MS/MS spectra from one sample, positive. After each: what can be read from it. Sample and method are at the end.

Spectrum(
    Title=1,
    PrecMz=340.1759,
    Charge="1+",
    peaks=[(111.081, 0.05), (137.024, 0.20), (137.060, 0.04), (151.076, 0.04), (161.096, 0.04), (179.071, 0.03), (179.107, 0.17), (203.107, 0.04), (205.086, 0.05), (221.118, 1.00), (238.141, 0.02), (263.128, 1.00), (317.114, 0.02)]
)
Likely formula C17H22O6 ([M+NH4]+, ion C17H26NO6+). RT 429 s.
Peak formulas, by exact mass: m/z 111.081 C7H11O+ | m/z 137.024 C7H5O3+ | m/z 137.060 C8H9O2+ | m/z 151.076 C9H11O2+ | m/z 179.107 C11H15O2+ | m/z 203.107 C13H15O2+ | m/z 205.086 C12H13O3+ | m/z 221.118 C13H17O3+ | m/z 263.128 C15H19O4+ (C2H7NO2 lost)

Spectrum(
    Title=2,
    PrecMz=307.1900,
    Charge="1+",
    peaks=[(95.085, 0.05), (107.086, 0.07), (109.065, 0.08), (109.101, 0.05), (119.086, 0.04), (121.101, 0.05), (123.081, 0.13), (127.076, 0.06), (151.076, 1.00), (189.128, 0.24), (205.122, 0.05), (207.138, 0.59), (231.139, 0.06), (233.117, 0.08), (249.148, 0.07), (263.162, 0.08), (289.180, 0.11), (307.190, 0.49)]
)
Ion formula C18H27O4+; adduct and structure open. RT 429 s.
Peak formulas, by exact mass: m/z 95.085 C7H11+ | m/z 107.086 C8H11+ | m/z 109.065 C7H9O+ | m/z 109.101 C8H13+ | m/z 119.086 C9H11+ | m/z 121.101 C9H13+ | m/z 123.081 C8H11O+ | m/z 127.076 C7H11O2+ | m/z 151.076 C9H11O2+ | m/z 189.128 C13H17O+ | m/z 205.122 C13H17O2+ | m/z 207.138 C13H19O2+ | m/z 231.139 C15H19O2+ (C3H8O2 lost) | m/z 233.117 C14H17O3+ (C4H10O lost) | m/z 249.148 C15H21O3+ (C3H6O lost) | m/z 289.180 C18H25O3+ (H2O lost) | m/z 307.190 precursor

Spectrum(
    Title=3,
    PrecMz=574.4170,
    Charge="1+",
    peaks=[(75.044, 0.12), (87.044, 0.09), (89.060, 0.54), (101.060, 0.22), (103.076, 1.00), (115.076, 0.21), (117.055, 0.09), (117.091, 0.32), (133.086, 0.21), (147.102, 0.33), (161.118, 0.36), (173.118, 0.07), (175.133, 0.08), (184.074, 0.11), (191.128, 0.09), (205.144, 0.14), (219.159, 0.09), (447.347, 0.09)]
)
Likely formula C27H56O11 ([M+NH4]+, ion C27H60NO11+). Class: Organooxygen compounds. RT 430 s.
Peak formulas, by exact mass: m/z 75.044 C3H7O2+ | m/z 87.044 C4H7O2+ | m/z 89.060 C4H9O2+ | m/z 101.060 C5H9O2+ | m/z 103.076 C5H11O2+ | m/z 115.076 C6H11O2+ | m/z 117.055 C5H9O3+ | m/z 117.091 C6H13O2+ | m/z 133.086 C6H13O3+ | m/z 147.102 C7H15O3+ | m/z 161.118 C8H17O3+ | m/z 173.118 C9H17O3+ | m/z 175.133 C9H19O3+ | m/z 184.074 C9H12O4+• | m/z 191.128 C9H19O4+ | m/z 205.144 C10H21O4+ | m/z 219.159 C11H23O4+

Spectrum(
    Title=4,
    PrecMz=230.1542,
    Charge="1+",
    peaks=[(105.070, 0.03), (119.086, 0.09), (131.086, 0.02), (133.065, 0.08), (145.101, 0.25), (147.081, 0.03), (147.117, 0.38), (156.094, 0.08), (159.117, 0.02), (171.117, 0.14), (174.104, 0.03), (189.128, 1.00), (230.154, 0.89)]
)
Ion formula C15H20NO+; adduct and structure open. RT 432 s.
Peak formulas, by exact mass: m/z 119.086 C9H11+ | m/z 133.065 C9H9O+ (C6H11N lost) | m/z 145.101 C11H13+ (C4H7NO lost) | m/z 147.117 C11H15+ (C4H5NO lost) | m/z 171.117 C13H15+ (C2H5NO lost) | m/z 189.128 C13H17O+ (C2H3N lost) | m/z 230.154 precursor

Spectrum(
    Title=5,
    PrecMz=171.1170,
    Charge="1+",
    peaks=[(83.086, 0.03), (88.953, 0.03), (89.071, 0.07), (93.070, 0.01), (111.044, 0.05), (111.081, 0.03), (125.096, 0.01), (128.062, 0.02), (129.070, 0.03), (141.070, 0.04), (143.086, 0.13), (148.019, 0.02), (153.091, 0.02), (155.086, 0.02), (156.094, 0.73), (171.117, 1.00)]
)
Ion formula C13H15+; adduct and structure open. RT 433 s.
Peak formulas, by exact mass: m/z 83.086 C6H11+ (C7H4 lost) | m/z 141.070 C11H9+ (C2H6 lost) | m/z 143.086 C11H11+ (C2H4 lost) | m/z 156.094 C12H12+• | m/z 171.117 precursor

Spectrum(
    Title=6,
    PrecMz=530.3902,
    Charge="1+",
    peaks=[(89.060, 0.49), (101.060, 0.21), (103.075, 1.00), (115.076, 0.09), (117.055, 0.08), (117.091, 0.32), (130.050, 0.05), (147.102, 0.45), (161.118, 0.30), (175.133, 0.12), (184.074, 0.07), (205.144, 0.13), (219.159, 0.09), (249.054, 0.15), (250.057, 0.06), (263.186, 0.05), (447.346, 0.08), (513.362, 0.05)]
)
Likely formula C25H52O10 ([M+NH4]+, ion C25H56NO10+). Class: Organooxygen compounds. RT 433 s.
Peak formulas, by exact mass: m/z 89.060 C4H9O2+ | m/z 101.060 C5H9O2+ | m/z 103.075 C5H11O2+ | m/z 115.076 C6H11O2+ | m/z 117.055 C5H9O3+ | m/z 117.091 C6H13O2+ | m/z 147.102 C7H15O3+ | m/z 161.118 C8H17O3+ | m/z 175.133 C9H19O3+ | m/z 205.144 C10H21O4+ | m/z 219.159 C11H23O4+ | m/z 263.186 C13H27O5+

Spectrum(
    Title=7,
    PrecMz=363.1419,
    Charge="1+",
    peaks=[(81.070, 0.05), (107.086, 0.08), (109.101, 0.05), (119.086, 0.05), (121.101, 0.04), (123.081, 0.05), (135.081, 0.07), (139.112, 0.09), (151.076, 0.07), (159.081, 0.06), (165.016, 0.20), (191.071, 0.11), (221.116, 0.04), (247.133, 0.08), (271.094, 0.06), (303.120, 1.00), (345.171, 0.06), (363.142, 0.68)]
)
Likely formula C17H24O7 ([M+Na]+, ion C17H24NaO7+). RT 436 s.
Peak formulas, by exact mass: m/z 81.070 C6H9+ | m/z 107.086 C8H11+ | m/z 109.101 C8H13+ | m/z 119.086 C9H11+ | m/z 121.101 C9H13+ | m/z 123.081 C8H11O+ | m/z 135.081 C9H11O+ | m/z 139.112 C9H15O+ | m/z 151.076 C9H11O2+ | m/z 159.081 C11H11O+ | m/z 165.016 C6H6NaO4+ | m/z 191.071 C11H11O3+ | m/z 247.133 C15H19O3+ | m/z 271.094 C14H16NaO4+ (C3H8O3 lost) | m/z 303.120 C15H20NaO5+ (C2H4O2 lost) | m/z 363.142 precursor

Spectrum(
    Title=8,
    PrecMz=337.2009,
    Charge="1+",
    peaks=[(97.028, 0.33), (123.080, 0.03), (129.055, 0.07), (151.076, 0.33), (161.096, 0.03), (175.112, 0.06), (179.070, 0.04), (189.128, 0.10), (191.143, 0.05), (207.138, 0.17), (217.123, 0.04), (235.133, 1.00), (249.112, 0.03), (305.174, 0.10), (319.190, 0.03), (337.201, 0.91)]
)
Likely formula C19H28O5 ([M+H]+, ion C19H29O5+). RT 437 s.
Peak formulas, by exact mass: m/z 97.028 C5H5O2+ | m/z 129.055 C6H9O3+ | m/z 151.076 C9H11O2+ | m/z 175.112 C12H15O+ | m/z 189.128 C13H17O+ | m/z 191.143 C13H19O+ | m/z 207.138 C13H19O2+ | m/z 235.133 C14H19O3+ | m/z 305.174 C18H25O4+ (CH4O lost) | m/z 337.201 precursor

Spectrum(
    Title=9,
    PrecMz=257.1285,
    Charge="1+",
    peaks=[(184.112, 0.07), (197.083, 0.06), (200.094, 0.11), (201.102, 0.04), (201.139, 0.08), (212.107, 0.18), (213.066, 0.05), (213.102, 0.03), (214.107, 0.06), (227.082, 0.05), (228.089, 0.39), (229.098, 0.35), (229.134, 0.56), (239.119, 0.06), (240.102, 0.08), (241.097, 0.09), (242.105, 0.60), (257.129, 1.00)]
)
Ion formula C15H17N2O2+; adduct and structure open. RT 438 s.
Peak formulas, by exact mass: m/z 184.112 C13H14N+ (C2H3NO2 lost) | m/z 200.094 C12H12N2O+• | m/z 201.102 C12H13N2O+ (C3H4O lost) | m/z 201.139 C13H17N2+ (C2O2 lost) | m/z 212.107 C14H14NO+ (CH3NO lost) | m/z 213.066 C12H9N2O2+ (C3H8 lost) | m/z 213.102 C13H13N2O+ (C2H4O lost) | m/z 227.082 C13H11N2O2+ (C2H6 lost) | m/z 228.089 C13H12N2O2+• | m/z 229.098 C13H13N2O2+ (C2H4 lost) | m/z 229.134 C14H17N2O+ (CO lost) | m/z 239.119 C15H15N2O+ (H2O lost) | m/z 240.102 C15H14NO2+ (NH3 lost) | m/z 241.097 C14H13N2O2+ (CH4 lost) | m/z 242.105 C14H14N2O2+• | m/z 257.129 precursor

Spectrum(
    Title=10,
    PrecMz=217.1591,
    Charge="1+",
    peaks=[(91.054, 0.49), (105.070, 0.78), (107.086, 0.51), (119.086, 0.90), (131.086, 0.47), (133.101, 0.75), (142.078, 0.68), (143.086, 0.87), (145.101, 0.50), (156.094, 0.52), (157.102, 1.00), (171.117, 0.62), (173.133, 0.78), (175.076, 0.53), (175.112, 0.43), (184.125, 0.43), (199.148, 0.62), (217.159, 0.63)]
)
Ion formula C15H21O+; adduct and structure open. RT 439 s.
Peak formulas, by exact mass: m/z 91.054 C7H7+ | m/z 105.070 C8H9+ | m/z 107.086 C8H11+ | m/z 119.086 C9H11+ (C6H10O lost) | m/z 131.086 C10H11+ (C5H10O lost) | m/z 133.101 C10H13+ (C5H8O lost) | m/z 142.078 C11H10+• | m/z 143.086 C11H11+ (C4H10O lost) | m/z 145.101 C11H13+ (C4H8O lost) | m/z 156.094 C12H12+• | m/z 157.102 C12H13+ (C3H8O lost) | m/z 171.117 C13H15+ (C2H6O lost) | m/z 173.133 C13H17+ (C2H4O lost) | m/z 175.112 C12H15O+ (C3H6 lost) | m/z 184.125 C14H16+• | m/z 199.148 C15H19+ (H2O lost) | m/z 217.159 precursor

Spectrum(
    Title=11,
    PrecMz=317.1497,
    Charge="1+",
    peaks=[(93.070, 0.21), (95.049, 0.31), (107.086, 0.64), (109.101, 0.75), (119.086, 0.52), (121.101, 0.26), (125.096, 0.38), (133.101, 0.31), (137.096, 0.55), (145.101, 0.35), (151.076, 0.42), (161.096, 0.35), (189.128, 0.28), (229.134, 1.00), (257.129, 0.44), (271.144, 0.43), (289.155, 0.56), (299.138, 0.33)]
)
Ion formula probably C17H21N2O4+. RT 440 s.
Peak formulas, by exact mass: m/z 93.070 C7H9+ | m/z 95.049 C6H7O+ | m/z 107.086 C8H11+ | m/z 109.101 C8H13+ | m/z 119.086 C9H11+ | m/z 121.101 C9H13+ | m/z 125.096 C8H13O+ | m/z 133.101 C10H13+ | m/z 137.096 C9H13O+ | m/z 145.101 C11H13+ | m/z 151.076 C9H11O2+ | m/z 161.096 C11H13O+ | m/z 189.128 C13H17O+ | m/z 229.134 C14H17N2O+ (C3H4O3 lost) | m/z 257.129 C15H17N2O2+ (C2H4O2 lost) | m/z 271.144 C16H19N2O2+ (CH2O2 lost) | m/z 289.155 C16H21N2O3+ (CO lost)

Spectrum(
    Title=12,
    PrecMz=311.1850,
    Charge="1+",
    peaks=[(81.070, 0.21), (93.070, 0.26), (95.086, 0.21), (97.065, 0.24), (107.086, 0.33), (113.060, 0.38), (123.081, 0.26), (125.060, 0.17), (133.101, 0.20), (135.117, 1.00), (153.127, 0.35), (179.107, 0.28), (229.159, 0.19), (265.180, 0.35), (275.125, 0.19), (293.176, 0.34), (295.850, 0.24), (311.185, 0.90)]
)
Ion formula C17H27O5+; adduct and structure open. RT 441 s.
Peak formulas, by exact mass: m/z 81.070 C6H9+ | m/z 93.070 C7H9+ | m/z 95.086 C7H11+ | m/z 97.065 C6H9O+ | m/z 107.086 C8H11+ | m/z 113.060 C6H9O2+ | m/z 123.081 C8H11O+ | m/z 125.060 C7H9O2+ | m/z 133.101 C10H13+ | m/z 135.117 C10H15+ | m/z 153.127 C10H17O+ | m/z 179.107 C11H15O2+ | m/z 229.159 C16H21O+ (CH6O4 lost) | m/z 265.180 C16H25O3+ (CH2O2 lost) | m/z 311.185 precursor

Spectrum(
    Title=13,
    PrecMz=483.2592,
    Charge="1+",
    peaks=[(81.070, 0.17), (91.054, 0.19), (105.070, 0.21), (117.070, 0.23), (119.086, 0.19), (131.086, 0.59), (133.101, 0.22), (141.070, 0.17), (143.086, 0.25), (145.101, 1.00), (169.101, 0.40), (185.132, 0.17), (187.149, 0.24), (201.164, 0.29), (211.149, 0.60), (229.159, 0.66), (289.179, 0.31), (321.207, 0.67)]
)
Ion formula C25H39O9+; adduct and structure open. RT 441 s.
Peak formulas, by exact mass: m/z 81.070 C6H9+ | m/z 91.054 C7H7+ | m/z 105.070 C8H9+ | m/z 117.070 C9H9+ | m/z 119.086 C9H11+ | m/z 131.086 C10H11+ | m/z 133.101 C10H13+ | m/z 141.070 C11H9+ | m/z 143.086 C11H11+ | m/z 145.101 C11H13+ | m/z 169.101 C13H13+ | m/z 185.132 C14H17+ | m/z 187.149 C14H19+ | m/z 201.164 C15H21+ | m/z 211.149 C16H19+ | m/z 229.159 C16H21O+ | m/z 321.207 C19H29O4+

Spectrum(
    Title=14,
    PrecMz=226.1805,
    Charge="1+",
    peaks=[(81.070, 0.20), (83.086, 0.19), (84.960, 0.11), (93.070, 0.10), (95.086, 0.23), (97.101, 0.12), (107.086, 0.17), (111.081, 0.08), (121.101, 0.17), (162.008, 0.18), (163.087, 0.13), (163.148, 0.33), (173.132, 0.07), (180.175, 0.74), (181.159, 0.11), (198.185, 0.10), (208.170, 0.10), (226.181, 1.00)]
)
Ion formula C13H24NO2+; adduct and structure open. RT 442 s.
Peak formulas, by exact mass: m/z 81.070 C6H9+ | m/z 83.086 C6H11+ | m/z 93.070 C7H9+ | m/z 95.086 C7H11+ | m/z 97.101 C7H13+ | m/z 107.086 C8H11+ | m/z 111.081 C7H11O+ | m/z 121.101 C9H13+ | m/z 163.148 C12H19+ (CH5NO2 lost) | m/z 173.132 C13H17+ (2 H2O + NH3 lost) | m/z 180.175 C12H22N+ (CH2O2 lost) | m/z 181.159 C12H21O+ (CH3NO lost) | m/z 198.185 C12H24NO+ (CO lost) | m/z 208.170 C13H22NO+ (H2O lost) | m/z 226.181 precursor

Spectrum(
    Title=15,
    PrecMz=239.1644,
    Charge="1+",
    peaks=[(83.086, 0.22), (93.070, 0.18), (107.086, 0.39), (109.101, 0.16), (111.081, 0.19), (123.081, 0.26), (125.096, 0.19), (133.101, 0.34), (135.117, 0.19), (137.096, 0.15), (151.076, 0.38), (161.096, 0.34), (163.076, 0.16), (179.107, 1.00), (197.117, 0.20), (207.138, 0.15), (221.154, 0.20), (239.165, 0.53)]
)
Ion formula C14H23O3+; adduct and structure open. RT 446 s.
Peak formulas, by exact mass: m/z 83.086 C6H11+ | m/z 93.070 C7H9+ | m/z 107.086 C8H11+ | m/z 109.101 C8H13+ | m/z 111.081 C7H11O+ | m/z 123.081 C8H11O+ | m/z 125.096 C8H13O+ | m/z 133.101 C10H13+ | m/z 135.117 C10H15+ | m/z 137.096 C9H13O+ | m/z 151.076 C9H11O2+ (C5H12O lost) | m/z 161.096 C11H13O+ (C3H10O2 lost) | m/z 179.107 C11H15O2+ (C3H8O lost) | m/z 197.117 C11H17O3+ (C3H6 lost) | m/z 207.138 C13H19O2+ (CH4O lost) | m/z 221.154 C14H21O2+ (H2O lost) | m/z 239.165 precursor

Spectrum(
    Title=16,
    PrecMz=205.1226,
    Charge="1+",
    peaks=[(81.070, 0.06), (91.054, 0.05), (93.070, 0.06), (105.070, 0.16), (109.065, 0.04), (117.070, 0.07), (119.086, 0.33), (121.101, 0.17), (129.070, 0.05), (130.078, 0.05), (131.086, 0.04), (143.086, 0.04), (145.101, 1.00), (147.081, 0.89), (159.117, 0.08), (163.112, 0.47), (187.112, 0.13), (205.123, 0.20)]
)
Ion formula C13H17O2+; adduct and structure open. RT 447 s.
Peak formulas, by exact mass: m/z 81.070 C6H9+ | m/z 91.054 C7H7+ | m/z 93.070 C7H9+ | m/z 105.070 C8H9+ | m/z 109.065 C7H9O+ (C6H8O lost) | m/z 117.070 C9H9+ (C4H8O2 lost) | m/z 119.086 C9H11+ (C4H6O2 lost) | m/z 121.101 C9H13+ (C4H4O2 lost) | m/z 129.070 C10H9+ (C3H8O2 lost) | m/z 145.101 C11H13+ (C2H4O2 lost) | m/z 147.081 C10H11O+ (C3H6O lost) | m/z 159.117 C12H15+ (CH2O2 lost) | m/z 163.112 C11H15O+ (C2H2O lost) | m/z 187.112 C13H15O+ (H2O lost) | m/z 205.123 precursor

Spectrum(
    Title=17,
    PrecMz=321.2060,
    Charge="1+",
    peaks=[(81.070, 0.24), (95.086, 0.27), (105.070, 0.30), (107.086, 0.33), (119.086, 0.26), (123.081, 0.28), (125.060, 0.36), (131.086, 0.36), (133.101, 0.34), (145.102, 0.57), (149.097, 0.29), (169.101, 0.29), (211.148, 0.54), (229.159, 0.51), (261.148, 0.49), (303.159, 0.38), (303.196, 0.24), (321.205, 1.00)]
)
Likely formula C19H28O4 ([M+H]+, ion C19H29O4+). RT 448 s.
Peak formulas, by exact mass: m/z 81.070 C6H9+ | m/z 95.086 C7H11+ | m/z 105.070 C8H9+ | m/z 107.086 C8H11+ | m/z 119.086 C9H11+ | m/z 123.081 C8H11O+ | m/z 125.060 C7H9O2+ | m/z 131.086 C10H11+ | m/z 133.101 C10H13+ | m/z 145.102 C11H13+ | m/z 149.097 C10H13O+ | m/z 169.101 C13H13+ | m/z 211.148 C16H19+ | m/z 229.159 C16H21O+ (C3H8O3 lost) | m/z 261.148 C16H21O3+ (C3H8O lost) | m/z 303.196 C19H27O3+ (H2O lost) | m/z 321.205 precursor

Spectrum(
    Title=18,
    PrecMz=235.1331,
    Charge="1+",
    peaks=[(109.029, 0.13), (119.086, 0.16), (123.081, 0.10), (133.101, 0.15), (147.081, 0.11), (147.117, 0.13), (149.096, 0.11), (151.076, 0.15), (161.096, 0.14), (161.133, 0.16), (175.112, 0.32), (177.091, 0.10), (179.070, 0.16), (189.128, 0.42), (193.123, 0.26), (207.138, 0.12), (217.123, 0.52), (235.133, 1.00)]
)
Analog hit: Terrecyclic Acid | C=C1C(=O)CC2C3CCC(C(=O)O)C12CC3(C)C | [M+H]+ | delta -14.0157 | -CH2. 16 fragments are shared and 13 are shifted. Likely C14H18O3, observed as [M+H]+. The link is tentative. RT 448 s.
Peak formulas, by exact mass: m/z 119.086 C9H11+ | m/z 123.081 C8H11O+ | m/z 133.101 C10H13+ | m/z 147.081 C10H11O+ (C4H8O2 lost) | m/z 147.117 C11H15+ (C3H4O3 lost) | m/z 151.076 C9H11O2+ (C5H8O lost) | m/z 161.096 C11H13O+ (C3H6O2 lost) | m/z 161.133 C12H17+ (C2H2O3 lost) | m/z 175.112 C12H15O+ (C2H4O2 lost) | m/z 177.091 C11H13O2+ (C3H6O lost) | m/z 179.070 C10H11O3+ (C4H8 lost) | m/z 189.128 C13H17O+ (CH2O2 lost) | m/z 193.123 C12H17O2+ (C2H2O lost) | m/z 207.138 C13H19O2+ (CO lost) | m/z 217.123 C14H17O2+ (H2O lost) | m/z 235.133 precursor

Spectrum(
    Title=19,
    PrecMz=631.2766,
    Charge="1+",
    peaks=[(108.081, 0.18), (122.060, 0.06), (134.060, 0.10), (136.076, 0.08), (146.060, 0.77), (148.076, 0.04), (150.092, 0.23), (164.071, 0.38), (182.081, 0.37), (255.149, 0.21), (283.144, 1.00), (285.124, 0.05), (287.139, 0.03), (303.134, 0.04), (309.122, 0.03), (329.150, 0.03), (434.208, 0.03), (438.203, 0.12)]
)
Likely formula C34H38N4O8 ([M+H]+, ion C34H39N4O8+). RT 449 s.
Peak formulas, by exact mass: m/z 108.081 C7H10N+ | m/z 122.060 C7H8NO+ | m/z 134.060 C8H8NO+ | m/z 136.076 C8H10NO+ | m/z 146.060 C9H8NO+ | m/z 150.092 C9H12NO+ | m/z 164.071 C9H10NO2+ | m/z 182.081 C9H12NO3+ | m/z 255.149 C16H19N2O+ | m/z 283.144 C17H19N2O2+ | m/z 285.124 C16H17N2O3+ | m/z 438.203 C24H28N3O5+
Possible structures for C34H38N4O8 [M+H]+ (probability): Brassica napus non-fluorescent chlorophyll catabolite 3, C=CC1=C(C)C(Cc2[nH]c(C3c4[nH]c(Cc5[nH]c(C=O)c(C)c5CCO)c(C)c4C(=O)C3C(=O)O)c(CCC(=O)O)c2C)NC1=O, p=0.13 | CCc1c(Cc2[nH]c3c(c2C)C(=O)C(C(=O)O)C3c2[nH]c(CC3NC(=O)C(C4CO4)=C3C)c(C)c2CCC(=O)O)[nH]c(C=O)c1C (in silico), p=0.11 | none of these, p=0.76

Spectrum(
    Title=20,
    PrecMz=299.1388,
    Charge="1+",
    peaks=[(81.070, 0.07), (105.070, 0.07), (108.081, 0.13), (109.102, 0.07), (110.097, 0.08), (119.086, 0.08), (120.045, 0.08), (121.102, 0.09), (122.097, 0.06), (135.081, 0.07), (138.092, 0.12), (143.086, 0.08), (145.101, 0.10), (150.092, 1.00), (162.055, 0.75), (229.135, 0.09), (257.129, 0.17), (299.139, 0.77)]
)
Ion formula C17H19N2O3+; adduct and structure open. RT 451 s.
Peak formulas, by exact mass: m/z 81.070 C6H9+ | m/z 105.070 C8H9+ | m/z 108.081 C7H10N+ | m/z 109.102 C8H13+ | m/z 110.097 C7H12N+ | m/z 119.086 C9H11+ | m/z 120.045 C7H6NO+ | m/z 121.102 C9H13+ | m/z 122.097 C8H12N+ | m/z 135.081 C9H11O+ | m/z 138.092 C8H12NO+ | m/z 143.086 C11H11+ | m/z 145.101 C11H13+ | m/z 150.092 C9H12NO+ | m/z 162.055 C9H8NO2+ | m/z 257.129 C15H17N2O2+ (C2H2O lost) | m/z 299.139 precursor

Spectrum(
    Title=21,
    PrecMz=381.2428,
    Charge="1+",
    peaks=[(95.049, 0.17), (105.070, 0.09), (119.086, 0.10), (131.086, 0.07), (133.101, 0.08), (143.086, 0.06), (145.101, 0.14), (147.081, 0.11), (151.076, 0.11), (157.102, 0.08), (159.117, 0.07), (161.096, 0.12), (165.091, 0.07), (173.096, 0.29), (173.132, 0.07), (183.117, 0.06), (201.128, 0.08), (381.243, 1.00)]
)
Ion formula C25H33O3+; adduct and structure open. RT 457 s.
Peak formulas, by exact mass: m/z 95.049 C6H7O+ | m/z 105.070 C8H9+ | m/z 119.086 C9H11+ | m/z 131.086 C10H11+ | m/z 133.101 C10H13+ | m/z 143.086 C11H11+ | m/z 145.101 C11H13+ | m/z 147.081 C10H11O+ | m/z 151.076 C9H11O2+ | m/z 157.102 C12H13+ | m/z 159.117 C12H15+ | m/z 161.096 C11H13O+ | m/z 165.091 C10H13O2+ | m/z 173.096 C12H13O+ | m/z 173.132 C13H17+ | m/z 183.117 C14H15+ | m/z 201.128 C14H17O+ | m/z 381.243 precursor

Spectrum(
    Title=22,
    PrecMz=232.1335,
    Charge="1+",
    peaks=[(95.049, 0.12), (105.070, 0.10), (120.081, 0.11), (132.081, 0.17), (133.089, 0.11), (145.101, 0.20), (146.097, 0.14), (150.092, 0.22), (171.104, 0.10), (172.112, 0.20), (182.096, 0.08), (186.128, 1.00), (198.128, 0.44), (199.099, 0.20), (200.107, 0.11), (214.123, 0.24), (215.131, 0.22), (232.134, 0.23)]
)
Likely formula C14H17NO2 ([M+H]+, ion C14H18NO2+). RT 458 s.
Peak formulas, by exact mass: m/z 95.049 C6H7O+ | m/z 105.070 C8H9+ | m/z 120.081 C8H10N+ | m/z 132.081 C9H10N+ | m/z 145.101 C11H13+ (C3H5NO2 lost) | m/z 146.097 C10H12N+ (C4H6O2 lost) | m/z 150.092 C9H12NO+ (C5H6O lost) | m/z 172.112 C12H14N+ (C2H4O2 lost) | m/z 182.096 C13H12N+ (CH6O2 lost) | m/z 186.128 C13H16N+ (CH2O2 lost) | m/z 199.099 C13H13NO+• | m/z 200.107 C13H14NO+ (CH4O lost) | m/z 214.123 C14H16NO+ (H2O lost) | m/z 215.131 C14H17NO+• | m/z 232.134 precursor

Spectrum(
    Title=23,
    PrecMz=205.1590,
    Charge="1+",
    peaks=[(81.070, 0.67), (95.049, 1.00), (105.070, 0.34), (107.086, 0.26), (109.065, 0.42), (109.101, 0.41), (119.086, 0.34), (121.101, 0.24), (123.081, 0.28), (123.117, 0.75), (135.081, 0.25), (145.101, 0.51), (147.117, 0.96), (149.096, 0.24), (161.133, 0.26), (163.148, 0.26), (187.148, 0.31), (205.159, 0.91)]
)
Ion formula C14H21O+; adduct and structure open. RT 459 s.
Peak formulas, by exact mass: m/z 81.070 C6H9+ | m/z 95.049 C6H7O+ | m/z 105.070 C8H9+ | m/z 107.086 C8H11+ (C6H10O lost) | m/z 109.065 C7H9O+ (C7H12 lost) | m/z 109.101 C8H13+ (C6H8O lost) | m/z 119.086 C9H11+ (C5H10O lost) | m/z 121.101 C9H13+ (C5H8O lost) | m/z 123.081 C8H11O+ (C6H10 lost) | m/z 123.117 C9H15+ (C5H6O lost) | m/z 135.081 C9H11O+ (C5H10 lost) | m/z 145.101 C11H13+ (C3H8O lost) | m/z 147.117 C11H15+ (C3H6O lost) | m/z 149.096 C10H13O+ (C4H8 lost) | m/z 161.133 C12H17+ (C2H4O lost) | m/z 163.148 C12H19+ (C2H2O lost) | m/z 187.148 C14H19+ (H2O lost) | m/z 205.159 precursor

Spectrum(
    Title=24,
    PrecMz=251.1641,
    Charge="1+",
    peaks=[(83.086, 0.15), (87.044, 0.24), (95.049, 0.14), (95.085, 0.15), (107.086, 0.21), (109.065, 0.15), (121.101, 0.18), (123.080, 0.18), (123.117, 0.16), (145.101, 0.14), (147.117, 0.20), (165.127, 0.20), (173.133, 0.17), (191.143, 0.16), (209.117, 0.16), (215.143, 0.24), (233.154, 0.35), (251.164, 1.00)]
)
Ion formula C15H23O3+; adduct and structure open. Class: Prenol lipids. RT 463 s.
Peak formulas, by exact mass: m/z 83.086 C6H11+ | m/z 87.044 C4H7O2+ | m/z 95.049 C6H7O+ | m/z 95.085 C7H11+ | m/z 107.086 C8H11+ | m/z 109.065 C7H9O+ | m/z 121.101 C9H13+ | m/z 123.080 C8H11O+ | m/z 123.117 C9H15+ | m/z 145.101 C11H13+ | m/z 147.117 C11H15+ | m/z 165.127 C11H17O+ (C4H6O2 lost) | m/z 173.133 C13H17+ (C2H6O3 lost) | m/z 191.143 C13H19O+ (C2H4O2 lost) | m/z 209.117 C12H17O3+ (C3H6 lost) | m/z 215.143 C15H19O+ (2 H2O lost) | m/z 233.154 C15H21O2+ (H2O lost) | m/z 251.164 precursor

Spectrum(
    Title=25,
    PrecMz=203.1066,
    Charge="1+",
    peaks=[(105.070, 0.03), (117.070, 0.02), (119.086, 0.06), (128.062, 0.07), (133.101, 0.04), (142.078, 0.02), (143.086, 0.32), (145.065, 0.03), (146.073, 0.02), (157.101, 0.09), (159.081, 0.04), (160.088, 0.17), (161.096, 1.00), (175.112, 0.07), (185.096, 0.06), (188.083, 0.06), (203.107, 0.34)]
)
Ion formula C13H15O2+; adduct and structure open. RT 464 s.
Peak formulas, by exact mass: m/z 119.086 C9H11+ (C4H4O2 lost) | m/z 133.101 C10H13+ (C3H2O2 lost) | m/z 143.086 C11H11+ (C2H4O2 lost) | m/z 157.101 C12H13+ (CH2O2 lost) | m/z 160.088 C11H12O+• | m/z 161.096 C11H13O+ (C2H2O lost) | m/z 175.112 C12H15O+ (CO lost) | m/z 185.096 C13H13O+ (H2O lost) | m/z 203.107 precursor

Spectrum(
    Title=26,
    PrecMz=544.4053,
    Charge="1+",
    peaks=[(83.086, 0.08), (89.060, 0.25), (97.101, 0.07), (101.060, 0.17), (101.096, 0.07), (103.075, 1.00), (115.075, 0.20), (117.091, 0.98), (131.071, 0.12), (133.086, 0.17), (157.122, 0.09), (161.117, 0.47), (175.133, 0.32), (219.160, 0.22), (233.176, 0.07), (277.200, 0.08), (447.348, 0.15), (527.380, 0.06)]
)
Likely formula C26H54O10 ([M+NH4]+, ion C26H58NO10+). Class: Organooxygen compounds. RT 466 s.
Peak formulas, by exact mass: m/z 83.086 C6H11+ | m/z 89.060 C4H9O2+ | m/z 97.101 C7H13+ | m/z 101.060 C5H9O2+ | m/z 101.096 C6H13O+ | m/z 103.075 C5H11O2+ | m/z 115.075 C6H11O2+ | m/z 117.091 C6H13O2+ | m/z 131.071 C6H11O3+ | m/z 133.086 C6H13O3+ | m/z 157.122 C9H17O2+ | m/z 161.117 C8H17O3+ | m/z 175.133 C9H19O3+ | m/z 219.160 C11H23O4+ | m/z 233.176 C12H25O4+ | m/z 527.380 C26H55O10+ (NH3 lost)
Possible structures for C26H54O10 [M+NH4]+ (probability): OCCCCCCCCCCOCCOCCOCCOCCOCCOCCOCCOCCO (in silico), p=0.10 | CCCCCCCCC(O)COCCOCCOCCOCCOCCOCCOCCOCCO, p=0.04 | none of these, p=0.86

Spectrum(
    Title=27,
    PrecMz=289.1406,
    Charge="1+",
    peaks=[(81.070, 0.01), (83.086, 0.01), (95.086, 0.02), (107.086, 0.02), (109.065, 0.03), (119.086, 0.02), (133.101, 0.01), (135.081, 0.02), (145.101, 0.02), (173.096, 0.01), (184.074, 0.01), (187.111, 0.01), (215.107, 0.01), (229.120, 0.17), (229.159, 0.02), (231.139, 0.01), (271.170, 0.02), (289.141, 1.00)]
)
Likely formula C15H22O4 ([M+Na]+, ion C15H22NaO4+). RT 467 s.
Peak formulas, by exact mass: m/z 81.070 C6H9+ | m/z 83.086 C6H11+ | m/z 95.086 C7H11+ | m/z 107.086 C8H11+ | m/z 109.065 C7H9O+ | m/z 119.086 C9H11+ | m/z 133.101 C10H13+ | m/z 135.081 C9H11O+ | m/z 145.101 C11H13+ | m/z 173.096 C12H13O+ | m/z 187.111 C13H15O+ | m/z 215.107 C14H15O2+ (CH7NaO2 lost) | m/z 229.120 C13H18NaO2+ (C2H4O2 lost) | m/z 231.139 C15H19O2+ (H3NaO2 lost) | m/z 289.141 precursor

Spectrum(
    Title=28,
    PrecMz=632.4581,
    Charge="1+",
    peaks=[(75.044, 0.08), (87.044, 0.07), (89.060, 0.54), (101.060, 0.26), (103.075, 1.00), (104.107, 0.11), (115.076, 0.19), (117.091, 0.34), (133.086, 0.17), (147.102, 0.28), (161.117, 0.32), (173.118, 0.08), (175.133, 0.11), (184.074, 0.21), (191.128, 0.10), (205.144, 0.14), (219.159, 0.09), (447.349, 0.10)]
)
Likely formula C30H62O12 ([M+NH4]+, ion C30H66NO12+). Class: Organooxygen compounds. RT 468 s.
Peak formulas, by exact mass: m/z 75.044 C3H7O2+ | m/z 87.044 C4H7O2+ | m/z 89.060 C4H9O2+ | m/z 101.060 C5H9O2+ | m/z 103.075 C5H11O2+ | m/z 115.076 C6H11O2+ | m/z 117.091 C6H13O2+ | m/z 133.086 C6H13O3+ | m/z 147.102 C7H15O3+ | m/z 161.117 C8H17O3+ | m/z 173.118 C9H17O3+ | m/z 175.133 C9H19O3+ | m/z 184.074 C9H12O4+• | m/z 191.128 C9H19O4+ | m/z 205.144 C10H21O4+ | m/z 219.159 C11H23O4+

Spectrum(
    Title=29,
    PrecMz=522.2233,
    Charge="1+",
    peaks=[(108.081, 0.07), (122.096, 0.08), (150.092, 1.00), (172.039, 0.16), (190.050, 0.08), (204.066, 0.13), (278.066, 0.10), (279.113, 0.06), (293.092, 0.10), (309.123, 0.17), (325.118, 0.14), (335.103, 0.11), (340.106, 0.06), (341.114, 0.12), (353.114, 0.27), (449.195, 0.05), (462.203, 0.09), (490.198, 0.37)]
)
Likely formula C28H31N3O7 ([M+H]+, ion C28H32N3O7+). RT 471 s.
Peak formulas, by exact mass: m/z 108.081 C7H10N+ | m/z 122.096 C8H12N+ | m/z 150.092 C9H12NO+ | m/z 172.039 C10H6NO2+ | m/z 190.050 C10H8NO3+ | m/z 204.066 C11H10NO3+ | m/z 278.066 C13H12NO6+ | m/z 279.113 C17H15N2O2+ | m/z 293.092 C17H13N2O3+ | m/z 309.123 C18H17N2O3+ | m/z 325.118 C18H17N2O4+ | m/z 335.103 C19H15N2O4+ | m/z 341.114 C18H17N2O5+ | m/z 353.114 C19H17N2O5+ | m/z 462.203 C26H28N3O5+ (C2H4O2 lost) | m/z 490.198 C27H28N3O6+ (CH4O lost)

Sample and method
Organism: Pseudo-nitzschia hasleana
Instrument: Q-Exactive
Extract: unfiltered
Material: culture dissolved organic matter
Study: Pseudonitzschia Metabolomes
Keywords: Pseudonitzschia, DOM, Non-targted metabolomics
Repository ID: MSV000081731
